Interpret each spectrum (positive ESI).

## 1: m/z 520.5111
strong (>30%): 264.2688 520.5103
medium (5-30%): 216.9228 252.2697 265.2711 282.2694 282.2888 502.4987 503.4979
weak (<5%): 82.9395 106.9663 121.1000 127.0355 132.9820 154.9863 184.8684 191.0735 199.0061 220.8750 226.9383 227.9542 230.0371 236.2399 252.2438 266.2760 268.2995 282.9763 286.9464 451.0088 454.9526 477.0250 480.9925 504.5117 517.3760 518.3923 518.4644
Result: The ion is C34H66NO2+. Likely class: Sphingolipids. It comes off at 9.8 min.
Peaks: 520.5103 C34H66NO2+ precursor; 502.4987 C34H64NO+ (loss of H2O); 264.2688 C18H34N+; 252.2697 C17H34N+

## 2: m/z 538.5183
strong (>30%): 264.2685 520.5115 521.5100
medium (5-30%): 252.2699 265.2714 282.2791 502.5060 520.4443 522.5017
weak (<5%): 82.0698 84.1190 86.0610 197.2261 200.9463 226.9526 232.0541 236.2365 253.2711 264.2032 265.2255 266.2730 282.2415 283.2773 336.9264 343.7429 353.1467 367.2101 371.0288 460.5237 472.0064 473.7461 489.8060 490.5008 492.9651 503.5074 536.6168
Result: [M+H]+ of Cer 18:1;O2/16:0, C34H67NO3 (rule-based lipid annotation). It comes off at 9.8 min.
Peaks: 520.5115 C34H66NO2+ (loss of H2O); 282.2791 C18H36NO+; 264.2685 C18H34N+; 252.2699 C17H34N+

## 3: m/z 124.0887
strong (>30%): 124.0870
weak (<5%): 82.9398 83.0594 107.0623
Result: The ion is C6H10N3+. It comes off at 9.9 min.
Peaks: 124.0870 C6H10N3+ precursor; 83.0594 C4H7N2+ (loss of C2H3N)

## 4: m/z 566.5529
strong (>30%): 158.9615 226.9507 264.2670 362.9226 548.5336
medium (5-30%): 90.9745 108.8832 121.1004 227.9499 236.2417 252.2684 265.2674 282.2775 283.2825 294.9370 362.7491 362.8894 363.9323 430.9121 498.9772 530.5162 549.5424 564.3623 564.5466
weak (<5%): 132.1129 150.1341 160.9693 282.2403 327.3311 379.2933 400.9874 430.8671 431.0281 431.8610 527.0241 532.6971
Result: Cer 18:1;O2/18:0, C36H71NO3, [M+H]+; ceramide by its class-specific fragments. It comes off at 10.4 min.
Peaks: 282.2775 C18H36NO+; 264.2670 C18H34N+; 252.2684 C17H34N+; 121.1004 C9H13+

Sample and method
Organism: Homo sapiens
Instrument: impact
Clinical group: healthy
Extract: ethanol-water (9:1)
Time: day 24
Method: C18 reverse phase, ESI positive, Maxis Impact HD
Material: feces
Data set: Malawi Legume Study
Tags: Stool, metabolomics
